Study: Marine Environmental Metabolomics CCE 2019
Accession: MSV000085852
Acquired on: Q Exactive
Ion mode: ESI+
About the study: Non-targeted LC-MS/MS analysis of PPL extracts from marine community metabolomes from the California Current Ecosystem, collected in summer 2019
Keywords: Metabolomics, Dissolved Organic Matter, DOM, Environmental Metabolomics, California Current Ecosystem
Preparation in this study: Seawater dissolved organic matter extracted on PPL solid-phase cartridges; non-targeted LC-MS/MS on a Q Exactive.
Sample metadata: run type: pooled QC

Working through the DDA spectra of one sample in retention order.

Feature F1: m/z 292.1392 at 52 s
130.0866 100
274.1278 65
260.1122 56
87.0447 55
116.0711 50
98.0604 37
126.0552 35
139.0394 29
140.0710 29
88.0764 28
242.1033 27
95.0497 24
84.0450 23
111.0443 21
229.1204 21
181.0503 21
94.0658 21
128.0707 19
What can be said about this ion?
Composition C12H22NO7+; not identified further. (p = 0.99).
Peak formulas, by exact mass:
84.0450: C4H6NO+
87.0447: C4H7O2+
88.0764: C4H10NO+
94.0658: C6H8N+
95.0497: C6H7O+
98.0604: C5H8NO+
111.0443: C6H7O2+
116.0711: C5H10NO2+
126.0552: C6H8NO2+
128.0707: C6H10NO2+
130.0866: C6H12NO2+
139.0394: C7H7O3+
140.0710: C7H10NO2+
181.0503: C9H9O4+
242.1033: C11H16NO5+

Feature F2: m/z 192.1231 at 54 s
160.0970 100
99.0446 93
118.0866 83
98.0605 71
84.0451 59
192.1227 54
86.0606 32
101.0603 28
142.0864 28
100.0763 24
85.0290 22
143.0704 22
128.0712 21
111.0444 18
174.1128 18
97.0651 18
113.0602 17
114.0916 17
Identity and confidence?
Composition C8H18NO4+; not identified further. Likely class: Organooxygen compounds. (p = 1.00).
Peak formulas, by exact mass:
84.0451: C4H6NO+
85.0290: C4H5O2+
86.0606: C4H8NO+
97.0651: C6H9O+
98.0605: C5H8NO+
99.0446: C5H7O2+
100.0763: C5H10NO+
101.0603: C5H9O2+
111.0444: C6H7O2+
113.0602: C6H9O2+
114.0916: C6H12NO+
118.0866: C5H12NO2+
128.0712: C6H10NO2+
142.0864: C7H12NO2+
143.0704: C7H11O3+
160.0970: C7H14NO3+
174.1128: C8H16NO3+
192.1227: C8H18NO4+ (precursor)

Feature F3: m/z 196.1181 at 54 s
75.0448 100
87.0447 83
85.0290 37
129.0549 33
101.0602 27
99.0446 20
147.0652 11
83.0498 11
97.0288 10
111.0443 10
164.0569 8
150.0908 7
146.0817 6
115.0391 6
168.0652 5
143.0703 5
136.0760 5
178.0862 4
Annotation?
Likely formula C7H14O5 ([M+NH4]+, ion C7H18NO5+). Likely class: Organooxygen compounds. (p = 0.96).
Ranked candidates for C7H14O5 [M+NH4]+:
2-(dimethoxymethyl)oxolane-3,4-diol, COC(OC)C1OCC(O)C1O (0.04)
5-(hydroxymethyl)-2,4-dimethoxyoxolan-3-ol, COC1OC(CO)C(OC)C1O (0.03)
2-(hydroxymethyl)-4,5-dimethoxyoxolan-3-ol, COC1OC(CO)C(O)C1OC (0.03)
something else (0.90)
Peak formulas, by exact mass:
75.0448: C3H7O2+
83.0498: C5H7O+
85.0290: C4H5O2+
87.0447: C4H7O2+
97.0288: C5H5O2+
99.0446: C5H7O2+
101.0602: C5H9O2+
111.0443: C6H7O2+
115.0391: C5H7O3+
129.0549: C6H9O3+
143.0703: C7H11O3+
147.0652: C6H11O4+

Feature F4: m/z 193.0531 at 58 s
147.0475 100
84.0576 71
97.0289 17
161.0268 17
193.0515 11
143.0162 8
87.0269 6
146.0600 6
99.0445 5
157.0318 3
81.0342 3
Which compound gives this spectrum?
Likely formula C7H12O4S ([M+H]+, ion C7H13O4S+). (p = 0.93).
Peak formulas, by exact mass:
87.0269: C4H7S+
97.0289: C5H5O2+
99.0445: C5H7O2+
143.0162: C6H7O2S+
147.0475: C6H11O2S+
161.0268: C6H9O3S+
193.0515: C7H13O4S+ (precursor)

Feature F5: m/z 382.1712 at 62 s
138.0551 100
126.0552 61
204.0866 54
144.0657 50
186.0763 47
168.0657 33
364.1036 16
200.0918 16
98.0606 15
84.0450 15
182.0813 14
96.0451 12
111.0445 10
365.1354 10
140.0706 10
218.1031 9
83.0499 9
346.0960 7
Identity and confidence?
Likely formula C15H27NO10 ([M+H]+, ion C15H28NO10+). Likely class: Organooxygen compounds. (p = 0.98).
Peak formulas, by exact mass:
83.0499: C5H7O+
84.0450: C4H6NO+
96.0451: C5H6NO+
98.0606: C5H8NO+
111.0445: C6H7O2+
126.0552: C6H8NO2+
138.0551: C7H8NO2+
140.0706: C7H10NO2+
144.0657: C6H10NO3+
168.0657: C8H10NO3+
182.0813: C9H12NO3+
186.0763: C8H12NO4+
200.0918: C9H14NO4+
204.0866: C8H14NO5+
218.1031: C9H16NO5+

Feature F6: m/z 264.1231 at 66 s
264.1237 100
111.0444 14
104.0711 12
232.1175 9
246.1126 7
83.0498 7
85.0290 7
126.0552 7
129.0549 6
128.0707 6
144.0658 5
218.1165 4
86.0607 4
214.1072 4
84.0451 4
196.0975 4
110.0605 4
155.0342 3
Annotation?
Composition C14H18NO4+; not identified further. (p = 1.00).
Peak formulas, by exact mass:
83.0498: C5H7O+
84.0451: C4H6NO+
85.0290: C4H5O2+
86.0607: C4H8NO+
104.0711: C4H10NO2+
110.0605: C6H8NO+
111.0444: C6H7O2+
126.0552: C6H8NO2+
128.0707: C6H10NO2+
129.0549: C6H9O3+
144.0658: C6H10NO3+
155.0342: C7H7O4+
196.0975: C10H14NO3+
214.1072: C10H16NO4+
246.1126: C14H16NO3+
264.1237: C14H18NO4+ (precursor)

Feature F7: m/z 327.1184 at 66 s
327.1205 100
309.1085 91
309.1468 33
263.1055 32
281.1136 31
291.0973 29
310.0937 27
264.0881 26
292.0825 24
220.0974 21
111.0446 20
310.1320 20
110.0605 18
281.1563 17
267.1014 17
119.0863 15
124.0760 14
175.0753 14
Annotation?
Composition C14H19N2O7+; not identified further. (p = 0.95).
Peak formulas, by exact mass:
110.0605: C6H8NO+
111.0446: C6H7O2+
119.0863: C9H11+
124.0760: C7H10NO+
175.0753: C11H11O2+
220.0974: C12H14NO3+
264.0881: C13H14NO5+
281.1136: C13H17N2O5+
292.0825: C14H14NO6+
309.1085: C14H17N2O6+
310.0937: C14H16NO7+
327.1205: C14H19N2O7+ (precursor)

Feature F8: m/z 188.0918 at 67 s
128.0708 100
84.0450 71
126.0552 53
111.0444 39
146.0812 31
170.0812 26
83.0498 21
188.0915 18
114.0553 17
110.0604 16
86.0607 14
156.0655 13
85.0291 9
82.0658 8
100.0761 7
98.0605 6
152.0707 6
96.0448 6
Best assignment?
Composition C8H14NO4+; not identified further. Likely class: Organooxygen compounds. Possibly formed in the source. (p = 1.00).
Peak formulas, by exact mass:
82.0658: C5H8N+
83.0498: C5H7O+
84.0450: C4H6NO+
85.0291: C4H5O2+
86.0607: C4H8NO+
96.0448: C5H6NO+
98.0605: C5H8NO+
100.0761: C5H10NO+
110.0604: C6H8NO+
111.0444: C6H7O2+
114.0553: C5H8NO2+
126.0552: C6H8NO2+
128.0708: C6H10NO2+
146.0812: C6H12NO3+
152.0707: C8H10NO2+
156.0655: C7H10NO3+
170.0812: C8H12NO3+
188.0915: C8H14NO4+ (precursor)

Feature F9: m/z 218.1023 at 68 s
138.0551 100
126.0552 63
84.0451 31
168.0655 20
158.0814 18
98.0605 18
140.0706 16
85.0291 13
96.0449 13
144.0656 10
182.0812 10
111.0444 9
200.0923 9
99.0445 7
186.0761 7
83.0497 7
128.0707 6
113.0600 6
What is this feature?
Composition C9H16NO5+; not identified further. Possibly formed in the source. (p = 1.00).
Peak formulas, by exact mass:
83.0497: C5H7O+
84.0451: C4H6NO+
85.0291: C4H5O2+
96.0449: C5H6NO+
98.0605: C5H8NO+
99.0445: C5H7O2+
111.0444: C6H7O2+
113.0600: C6H9O2+
126.0552: C6H8NO2+
128.0707: C6H10NO2+
138.0551: C7H8NO2+
140.0706: C7H10NO2+
144.0656: C6H10NO3+
158.0814: C7H12NO3+
168.0655: C8H10NO3+
182.0812: C9H12NO3+
186.0761: C8H12NO4+
200.0923: C9H14NO4+

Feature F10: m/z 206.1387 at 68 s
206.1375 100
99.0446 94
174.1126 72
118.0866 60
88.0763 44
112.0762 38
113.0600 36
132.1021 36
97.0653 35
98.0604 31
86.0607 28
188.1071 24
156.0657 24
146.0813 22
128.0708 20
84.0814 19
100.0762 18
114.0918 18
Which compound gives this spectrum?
Composition C9H20NO4+; not identified further. (p = 1.00).
Peak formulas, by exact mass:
84.0814: C5H10N+
86.0607: C4H8NO+
88.0763: C4H10NO+
97.0653: C6H9O+
98.0604: C5H8NO+
99.0446: C5H7O2+
100.0762: C5H10NO+
112.0762: C6H10NO+
113.0600: C6H9O2+
114.0918: C6H12NO+
118.0866: C5H12NO2+
128.0708: C6H10NO2+
132.1021: C6H14NO2+
146.0813: C6H12NO3+
174.1126: C8H16NO3+
206.1375: C9H20NO4+ (precursor)

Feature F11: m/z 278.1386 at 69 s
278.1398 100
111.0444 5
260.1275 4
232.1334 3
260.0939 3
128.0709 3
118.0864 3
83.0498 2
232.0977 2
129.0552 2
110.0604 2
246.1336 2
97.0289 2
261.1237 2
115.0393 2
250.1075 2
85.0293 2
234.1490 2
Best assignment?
Composition C15H20NO4+; not identified further. (p = 1.00).
Peak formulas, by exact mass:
83.0498: C5H7O+
85.0293: C4H5O2+
97.0289: C5H5O2+
110.0604: C6H8NO+
111.0444: C6H7O2+
115.0393: C5H7O3+
118.0864: C5H12NO2+
128.0709: C6H10NO2+
129.0552: C6H9O3+
232.0977: C13H14NO3+
232.1334: C14H18NO2+
234.1490: C14H20NO2+
250.1075: C13H16NO4+
278.1398: C15H20NO4+ (precursor)

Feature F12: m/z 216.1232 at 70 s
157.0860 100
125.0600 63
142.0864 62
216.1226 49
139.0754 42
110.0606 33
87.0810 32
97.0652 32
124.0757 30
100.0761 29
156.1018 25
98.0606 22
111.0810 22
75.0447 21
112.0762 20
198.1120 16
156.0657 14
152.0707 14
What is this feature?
Composition C10H18NO4+; not identified further. (p = 1.00).
Peak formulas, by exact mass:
75.0447: C3H7O2+
87.0810: C5H11O+
97.0652: C6H9O+
98.0606: C5H8NO+
100.0761: C5H10NO+
110.0606: C6H8NO+
111.0810: C7H11O+
112.0762: C6H10NO+
124.0757: C7H10NO+
125.0600: C7H9O2+
139.0754: C8H11O2+
142.0864: C7H12NO2+
152.0707: C8H10NO2+
156.0657: C7H10NO3+
156.1018: C8H14NO2+
157.0860: C8H13O3+
216.1226: C10H18NO4+ (precursor)
